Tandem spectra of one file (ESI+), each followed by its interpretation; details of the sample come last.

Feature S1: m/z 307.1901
strong (>30%): 307.1890 [precursor] 99.0440 [C5H7O2+]
medium (5-30%): 289.1530 289.1801 [C18H25O3+ (H2O lost)] 163.1115 [C11H15O+] 221.1173 [C13H17O3+ (C5H10O lost)] 123.0803 [C8H11O+] 109.0648 [C7H9O+] 272.1280 97.0648 [C6H9O+] 122.0599 161.0962 [C11H13O+] 107.0853 [C8H11+] 121.0647 [C8H9O+] 138.0914 150.0547 95.0854 [C7H11+] 271.1689 [C18H23O2+ (2 H2O lost)] 149.0959 [C10H13O+] 95.0490 [C6H7O+] 81.0699 [C6H9+] 135.0802 [C9H11O+] 121.1016 125.0597 [C7H9O2+] 137.0454 71.0494 [C4H7O+] 137.0962 [C9H13O+] 93.0699 [C7H9+]
Result: The ion is C18H27O4+. RT 3.6 min.

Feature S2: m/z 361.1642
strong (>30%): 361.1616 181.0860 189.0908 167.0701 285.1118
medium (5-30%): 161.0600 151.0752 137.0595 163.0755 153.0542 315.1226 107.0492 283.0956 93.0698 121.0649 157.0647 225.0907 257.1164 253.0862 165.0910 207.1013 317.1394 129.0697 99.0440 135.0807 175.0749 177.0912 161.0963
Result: Unknown. RT 3.6 min.

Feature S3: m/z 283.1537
strong (>30%): 265.1432 [C15H21O4+ (H2O lost)] 223.1327 [C13H19O3+ (C2H4O2 lost)] 99.0440 [C5H7O2+] 247.1327 [C15H19O3+ (2 H2O lost)] 205.1221 [C13H17O2+ (C2H6O3 lost)] 101.0597 [C5H9O2+] 163.1116 [C11H15O+] 283.1516 [precursor] 227.1275 [C12H19O4+ (C3H4O lost)]
medium (5-30%): 137.0961 [C9H13O+] 135.1168 [C10H15+] 95.0856 [C7H11+] 93.0699 [C7H9+] 55.0547 [C4H7+] 187.1116 [C13H15O+ (C2H8O4 lost)] 145.1012 [C11H13+] 71.0494 [C4H7O+] 121.0282 [C7H5O2+] 129.0546 [C6H9O3+] 165.0909 [C10H13O2+] 107.0854 [C8H11+] 109.0647 [C7H9O+] 181.1219 [C11H17O2+] 183.1015 [C10H15O3+] 95.0490 [C6H7O+] 81.0700 [C6H9+] 197.1172 [C11H17O3+ (C4H6O2 lost)] 167.1065 [C10H15O2+]
Result: The ion is C15H23O5+. RT 3.6 min.

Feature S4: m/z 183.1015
strong (>30%): 99.0440 [C5H7O2+ (C5H8O lost)] 125.0596 [C7H9O2+ (C3H6O lost)] 165.0909 [C10H13O2+ (H2O lost)] 123.0803 [C8H11O+ (C2H4O2 lost)] 137.0960 [C9H13O+ (CH2O2 lost)] 183.1012 [precursor] 95.0855 [C7H11+ (C3H4O3 lost)] 97.0648 [C6H9O+ (C4H6O2 lost)] 95.0491 [C6H7O+ (C4H8O2 lost)] 155.1065 [C9H15O2+ (CO lost)] 93.0698 [C7H9+ (C3H6O3 lost)]
medium (5-30%): 119.0855 [C9H11+ (CH2O2 + H2O lost)] 147.0802 [C10H11O+ (2 H2O lost)] 109.1012 [C8H13+ (C2H2O3 lost)] 123.0441 [C7H7O2+ (C3H8O lost)] 81.0700 [C6H9+] 71.0494 [C4H7O+] 127.0754 [C7H11O2+ (C3H4O lost)] 141.0908 [C8H13O2+ (C2H2O lost)] 67.0545 [C5H7+] 109.0649 [C7H9O+ (C3H6O2 lost)] 99.0804 [C6H11O+ (C4H4O2 lost)] 105.0697 [C8H9+ (C2H6O3 lost)] 69.0338 [C4H5O+] 79.0543 [C6H7+] 155.0705 [C8H11O3+ (C2H4 lost)] 83.0494 [C5H7O+] 140.0464
Result: The ion is C10H15O3+. RT 3.6 min.

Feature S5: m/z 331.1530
strong (>30%): 331.1519 [precursor] 151.0753 [C9H11O2+] 137.0596 [C8H9O2+]
medium (5-30%): 227.1069 [C15H15O2+] 287.1281 [C17H19O4+ (C2H4O lost)] 255.1014 [C16H15O3+ (C3H8O2 lost)] 189.0906 [C12H13O2+] 163.0755 [C10H11O2+] 285.1111 [C17H17O4+ (C2H6O lost)] 119.0490 [C8H7O+] 253.0855 [C16H13O3+ (C3H10O2 lost)] 149.0599 [C9H9O2+] 253.1220 [C17H17O2+ (C2H6O3 lost)] 223.0755 95.0491 [C6H7O+] 99.0441 [C5H7O2+] 161.0598 [C10H9O2+] 195.0802 [C14H11O+] 121.0648 [C8H9O+]
weak (<5%): 161.0962 [C11H13O+] 91.0541 [C7H7+] 135.0804 [C9H11O+] 313.1807 131.0853 [C10H11+] 313.1442 [C19H21O4+ (H2O lost)] 271.0594 225.0910 [C15H13O2+] 165.0908 [C10H13O2+]
Result: Likely formula C19H22O5 ([M+H]+, ion C19H23O5+). RT 3.6 min.

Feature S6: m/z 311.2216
strong (>30%): 99.0805 [C6H11O+] 125.0961 [C8H13O+] 127.1116 [C8H15O+] 225.1118 [C12H17O4+ (C6H14 lost)] 275.2003 [C18H27O2+ (2 H2O lost)] 137.0961 [C9H13O+] 127.0754 [C7H11O2+] 251.1059 123.0803 [C8H11O+] 71.0494 [C4H7O+] 81.0701 [C6H9+] 107.0855 [C8H11+] 293.2114 [C18H29O3+ (H2O lost)] 137.0596 [C8H9O2+] 155.1067 [C9H15O2+] 93.0700 [C7H9+] 133.1011 [C10H13+] 95.0855 [C7H11+] 279.1018 111.0803 [C7H11O+] 109.0649 [C7H9O+] 163.1121 [C11H15O+] 109.1011 [C8H13+]
medium (5-30%): 99.0440 [C5H7O2+] 121.1011 119.0855 [C9H11+] 149.0962 [C10H13O+] 105.0698 [C8H9+]
Result: The ion is C18H31O4+. RT 3.6 min.

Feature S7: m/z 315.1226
strong (>30%): 133.0647 [C9H9O+] 149.0597 [C9H9O2+] 107.0491 [C7H7O+]
medium (5-30%): 123.0440 [C7H7O2+] 297.1119 [C18H17O4+ (H2O lost)] 279.1015 [C18H15O3+ (2 H2O lost)] 165.0545 [C9H9O3+] 315.1227 [precursor] 145.0647 [C10H9O+] 161.0597 [C10H9O2+]
weak (<5%): 105.0697 [C8H9+] 261.0907 [C18H13O2+ (3 H2O lost)] 121.0648 251.1071 175.0755 203.0698 121.0284 269.1178
Result: The ion is C18H19O5+. Likely class: Furanoid lignans. RT 3.6 min.

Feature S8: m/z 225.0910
strong (>30%): 225.0910 [precursor]
medium (5-30%): 107.0491 [C7H7O+] 111.0804 109.0283 [C6H5O2+] 207.1378 139.0752 116.0620 [C9H8+•] 91.0542 [C7H7+] 179.1429 117.0697 [C9H9+] 179.0853 [C14H11+ (CH2O2 lost)] 127.0752
weak (<5%): 197.0960 [C14H13O+ (CO lost)] 131.0490 [C9H7O+ (C6H6O lost)] 189.1272 154.0776 [C12H10+•] 169.1010 [C13H13+ (C2O2 lost)] 182.0723 [C13H10O+•] 119.0854 99.0439 [C5H7O2+] 87.0804 55.0183 [C3H3O+] 151.1117 99.0804 207.0815 119.0490 [C8H7O+] 93.0699 [C7H9+] 95.0854
Result: The ion is C15H13O2+. RT 3.6 min.

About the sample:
Source given for the study: environmental samples
Instrument: Q Exactive
Study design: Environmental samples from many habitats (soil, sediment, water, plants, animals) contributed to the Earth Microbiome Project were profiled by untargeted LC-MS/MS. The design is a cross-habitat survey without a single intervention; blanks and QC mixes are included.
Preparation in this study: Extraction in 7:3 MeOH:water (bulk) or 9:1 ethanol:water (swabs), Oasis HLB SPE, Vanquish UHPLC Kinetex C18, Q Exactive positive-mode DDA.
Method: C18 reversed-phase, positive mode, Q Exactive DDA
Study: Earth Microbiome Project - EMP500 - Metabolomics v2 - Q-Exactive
